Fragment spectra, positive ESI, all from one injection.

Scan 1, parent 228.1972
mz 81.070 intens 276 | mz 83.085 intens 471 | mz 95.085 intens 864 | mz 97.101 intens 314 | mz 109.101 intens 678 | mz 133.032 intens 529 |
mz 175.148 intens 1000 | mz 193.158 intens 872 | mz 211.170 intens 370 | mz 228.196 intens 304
Fragments: 193.158 C13H21O+, 175.148 C13H19+. Ion formula C13H26NO2+; adduct and structure open. Likely class: Fatty Acyls. (p = 1.00). RT = 289 s

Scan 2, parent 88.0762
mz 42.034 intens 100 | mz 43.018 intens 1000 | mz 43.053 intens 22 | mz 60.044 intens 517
Likely formula C4H9NO ([M+H]+, ion C4H10NO+). (p = 1.00). RT = 420 s.
Candidates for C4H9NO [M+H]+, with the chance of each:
- N-ethylacetamide, CCNC(C)=O, p=0.43
- something else, p=0.57

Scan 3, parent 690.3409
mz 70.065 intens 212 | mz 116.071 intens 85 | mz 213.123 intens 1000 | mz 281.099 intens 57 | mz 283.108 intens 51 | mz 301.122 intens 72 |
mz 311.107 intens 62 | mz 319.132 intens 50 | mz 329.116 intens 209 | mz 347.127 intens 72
Peaks explained: 311.107 C10H19N2O9+, 283.108 C16H15N2O3+, 281.099 C18H17OS+, 213.123 C10H17N2O3+, 116.071 C5H10NO2+, 70.065 C4H8N+. Ion formula C30H52N5O11S+; adduct and structure open. (p = 0.91). RT = 446 s

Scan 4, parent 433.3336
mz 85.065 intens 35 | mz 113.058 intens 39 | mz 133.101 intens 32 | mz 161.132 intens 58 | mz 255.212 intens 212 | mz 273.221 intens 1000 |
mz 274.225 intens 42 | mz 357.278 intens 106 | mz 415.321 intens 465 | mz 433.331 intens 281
Peaks explained: 415.321 C27H43O3+, 357.278 C24H37O2+, 273.221 C19H29O+, 161.132 C12H17+. Ion formula C27H45O4+; adduct and structure open. (p = 1.00). RT = 294 s

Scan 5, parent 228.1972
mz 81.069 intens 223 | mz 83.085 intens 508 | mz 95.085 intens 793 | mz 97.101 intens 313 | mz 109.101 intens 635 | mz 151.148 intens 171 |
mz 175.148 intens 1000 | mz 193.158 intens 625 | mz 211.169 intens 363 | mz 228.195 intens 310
Fragments: 175.148 C13H19+, 109.101 C8H13+, 95.085 C7H11+. Ion formula C13H26NO2+; adduct and structure open. (p = 1.00). RT = 235 s

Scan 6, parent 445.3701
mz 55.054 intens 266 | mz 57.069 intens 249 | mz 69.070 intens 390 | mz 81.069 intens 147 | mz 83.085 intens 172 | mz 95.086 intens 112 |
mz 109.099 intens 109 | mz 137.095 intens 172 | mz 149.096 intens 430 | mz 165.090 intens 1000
Assigned ions: 165.090 C10H13O2+, 149.096 C10H13O+. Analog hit: alpha-TOCHOPHERYL ACETATE | CC(=O)Oc1c(C)c(C)c2c(c1C)CCC(C)(CCCC(C)CCCC(C)CCCC(C)C)O2 | [M+H]+ | delta -28.0313 | -C2H4. Ion C29H49O3+, neutral C29H48O3. Treat the relationship as a lead only. RT = 216 s

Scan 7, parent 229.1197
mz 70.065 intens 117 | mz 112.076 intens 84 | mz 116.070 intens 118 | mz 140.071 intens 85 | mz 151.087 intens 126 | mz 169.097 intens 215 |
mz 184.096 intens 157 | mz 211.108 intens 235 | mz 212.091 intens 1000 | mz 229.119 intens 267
Assigned ions: 212.091 C10H14NO4+, 211.108 C10H15N2O3+. Likely formula C10H16N2O4 ([M+H]+, ion C10H17N2O4+). Likely class: Carboxylic acids and derivatives. (p = 0.91). RT = 465 s

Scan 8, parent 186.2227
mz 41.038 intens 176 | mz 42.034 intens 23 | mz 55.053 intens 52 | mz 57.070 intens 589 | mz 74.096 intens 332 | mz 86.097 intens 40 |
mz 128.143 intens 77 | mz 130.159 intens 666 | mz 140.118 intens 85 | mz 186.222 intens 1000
Fragment formulas: 130.159 C8H20N+, 74.096 C4H12N+, 57.070 C4H9+. Ion formula C12H28N+; adduct and structure open. (p = 1.00). RT = 177 s

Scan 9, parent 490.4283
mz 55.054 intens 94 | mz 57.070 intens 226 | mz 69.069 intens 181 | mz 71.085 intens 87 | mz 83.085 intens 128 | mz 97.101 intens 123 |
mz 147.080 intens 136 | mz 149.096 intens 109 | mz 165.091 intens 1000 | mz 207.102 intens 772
Fragments: 207.102 C12H15O3+, 165.091 C10H13O2+, 57.070 C4H9+. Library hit: alpha-TOCHOPHERYL ACETATE; C31H52O3; [M+NH4]+; CC(=O)Oc1c(C)c(C)c2c(c1C)CCC(C)(CCCC(C)CCCC(C)CCCC(C)C)O2. Branching and double-bond position are not determined by this spectrum. RT = 209 s

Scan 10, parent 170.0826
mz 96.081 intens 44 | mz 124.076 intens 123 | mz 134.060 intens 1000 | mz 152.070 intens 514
Main product ions: 152.070 C8H10NO2+, 134.060 C8H8NO+, 124.076 C7H10NO+. [M+H]+, C8H11NO3, Cc1ncc(CO)c(CO)c1O, pyridoxine [level 2]. (Pyridines and derivatives). RT = 474 s

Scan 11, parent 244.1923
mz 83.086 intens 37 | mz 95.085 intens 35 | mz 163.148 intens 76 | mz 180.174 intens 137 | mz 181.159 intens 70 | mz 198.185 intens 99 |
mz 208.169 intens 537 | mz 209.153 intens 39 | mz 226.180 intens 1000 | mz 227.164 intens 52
Fragment formulas: 226.180 C13H24NO2+, 208.169 C13H22NO+, 180.174 C12H22N+. Likely formula C13H25NO3 ([M+H]+, ion C13H26NO3+). Likely class: Fatty Acyls. (p = 0.97). RT = 245 s.
Candidates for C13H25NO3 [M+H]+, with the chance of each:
- 13-amino-13-oxotridecanoic acid, NC(=O)CCCCCCCCCCCC(=O)O (in silico), p=0.21
- something else, p=0.79

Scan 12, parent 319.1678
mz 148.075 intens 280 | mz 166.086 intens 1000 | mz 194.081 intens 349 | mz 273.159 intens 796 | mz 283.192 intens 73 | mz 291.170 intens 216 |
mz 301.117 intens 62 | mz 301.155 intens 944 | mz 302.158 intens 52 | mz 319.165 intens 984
Main product ions: 301.155 C17H21N2O3+, 291.170 C16H23N2O3+, 273.159 C16H21N2O2+, 194.081 C10H12NO3+, 166.086 C9H12NO2+, 148.075 C9H10NO+. Likely formula C17H22N2O4 ([M+H]+, ion C17H23N2O4+). (p = 0.91). RT = 264 s

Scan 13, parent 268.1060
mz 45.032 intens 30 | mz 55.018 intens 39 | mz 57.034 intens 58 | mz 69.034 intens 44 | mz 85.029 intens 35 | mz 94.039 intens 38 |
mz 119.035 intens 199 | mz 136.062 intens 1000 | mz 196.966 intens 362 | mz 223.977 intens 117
Fragments: 136.062 C5H6N5+, 119.035 C5H3N4+, 57.034 C3H5O+. [M+H]+ of C10H13N5O4: Adenosine, Nc1ncnc2c1ncn2C1OC(CO)C(O)C1O. (p = 0.92). RT = 533 s.
Candidates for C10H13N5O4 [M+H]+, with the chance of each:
- Adenosine, Nc1ncnc2c1ncn2C1OC(CO)C(O)C1O, p=0.92
- something else, p=0.08

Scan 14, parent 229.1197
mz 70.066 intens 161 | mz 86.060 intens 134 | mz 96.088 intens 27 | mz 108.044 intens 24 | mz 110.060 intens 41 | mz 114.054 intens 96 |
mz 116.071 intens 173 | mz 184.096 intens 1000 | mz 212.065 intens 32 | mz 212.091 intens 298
Fragment formulas: 212.091 C10H14NO4+, 184.096 C9H14NO3+, 116.071 C5H10NO2+, 114.054 C5H8NO2+, 86.060 C4H8NO+, 70.066 C4H8N+. Likely formula C10H16N2O4 ([M+H]+, ion C10H17N2O4+). Likely class: Carboxylic acids and derivatives. (p = 0.96). RT = 375 s.
Candidates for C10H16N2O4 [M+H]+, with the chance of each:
- NC(=O)CCCC(=O)N1CCCC1C(=O)O (in silico), p=0.21
- something else, p=0.79

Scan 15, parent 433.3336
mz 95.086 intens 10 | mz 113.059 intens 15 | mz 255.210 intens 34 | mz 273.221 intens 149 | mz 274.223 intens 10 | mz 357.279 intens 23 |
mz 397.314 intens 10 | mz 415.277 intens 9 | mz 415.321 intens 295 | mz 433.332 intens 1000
Main product ions: 415.321 C27H43O3+, 357.279 C24H37O2+, 273.221 C19H29O+, 255.210 C19H27+. Ion formula C27H45O4+; adduct and structure open. (p = 0.99). RT = 230 s

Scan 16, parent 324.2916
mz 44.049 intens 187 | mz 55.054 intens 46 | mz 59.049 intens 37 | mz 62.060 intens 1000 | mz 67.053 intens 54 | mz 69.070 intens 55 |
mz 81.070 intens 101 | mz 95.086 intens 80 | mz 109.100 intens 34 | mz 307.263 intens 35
Fragment formulas: 95.086 C7H11+, 81.070 C6H9+, 62.060 C2H8NO+, 44.049 C2H6N+. Lipid NAE 18:2 (C20H37NO2, [M+H]+); chains and positions are not fixed. (p = 0.97). RT = 222 s

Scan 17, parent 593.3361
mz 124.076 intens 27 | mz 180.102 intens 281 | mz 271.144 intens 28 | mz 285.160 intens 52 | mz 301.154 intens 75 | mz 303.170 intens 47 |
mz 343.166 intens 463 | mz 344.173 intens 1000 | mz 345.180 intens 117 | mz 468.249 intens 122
Likely formula C33H44N4O6 ([M+H]+, ion C33H45N4O6+). Likely class: Tetrapyrroles and derivatives. (p = 0.99). RT = 240 s.
Candidates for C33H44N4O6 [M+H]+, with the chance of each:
- Urobilinogen, CCC1=C(C)C(Cc2[nH]c(Cc3[nH]c(CC4NC(=O)C(C)=C4CC)c(C)c3CCC(=O)O)c(CCC(=O)O)c2C)NC1=O, p=0.56
- CCC=C(C)C(Cc1[nH]c(C=C2N=C(CC3NC(=O)C(C)=C3CC)C(C)=C2CCC(=O)O)c(CCC(=O)O)c1C)NC=O, p=0.05
- something else, p=0.39

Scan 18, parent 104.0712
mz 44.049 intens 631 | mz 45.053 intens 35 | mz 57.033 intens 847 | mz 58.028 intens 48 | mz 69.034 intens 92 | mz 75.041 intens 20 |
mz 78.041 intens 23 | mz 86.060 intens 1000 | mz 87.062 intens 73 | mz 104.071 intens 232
Peaks explained: 86.060 C4H8NO+, 57.033 C3H5O+. C4H9NO2, [M+H]+: 3-aminoisobutanoic acid or an isomer (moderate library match). C(=O)(O)C(C)CN. Class: Organic acids and derivatives / Carboxylic acids and derivatives. RT = 331 s

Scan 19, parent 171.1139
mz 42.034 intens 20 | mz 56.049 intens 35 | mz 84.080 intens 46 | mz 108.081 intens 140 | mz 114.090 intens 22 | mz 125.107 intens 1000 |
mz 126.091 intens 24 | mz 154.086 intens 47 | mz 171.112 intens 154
Fragments: 154.086 C8H12NO2+, 125.107 C7H13N2+. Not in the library, but it fragments like Levetiracetam acid (CCC(C(=O)O)N1CCCC1=O) offset by -0.9840 = +HN -O. Likely C8H14N2O2, observed as [M+H]+. The link is tentative. RT = 314 s

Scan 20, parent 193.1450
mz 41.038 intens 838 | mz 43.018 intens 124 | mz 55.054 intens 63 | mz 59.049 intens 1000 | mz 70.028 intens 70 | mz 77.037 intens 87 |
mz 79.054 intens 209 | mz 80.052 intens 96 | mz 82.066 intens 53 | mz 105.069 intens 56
Fragment formulas: 59.049 C3H7O+, 41.038 C3H5+. Likely formula C9H20O4 ([M+H]+, ion C9H21O4+). Likely class: Organooxygen compounds. (p = 0.94). RT = 261 s

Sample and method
Sample origin: Mus musculus
Acquired on: Agilent 6545 series quadrupole
Preparation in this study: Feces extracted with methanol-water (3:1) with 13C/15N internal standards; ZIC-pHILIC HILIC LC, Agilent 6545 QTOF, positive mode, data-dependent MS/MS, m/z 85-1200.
This injection: time: day 5; material: feces; strain: C57BL/6; mouse group: B
Data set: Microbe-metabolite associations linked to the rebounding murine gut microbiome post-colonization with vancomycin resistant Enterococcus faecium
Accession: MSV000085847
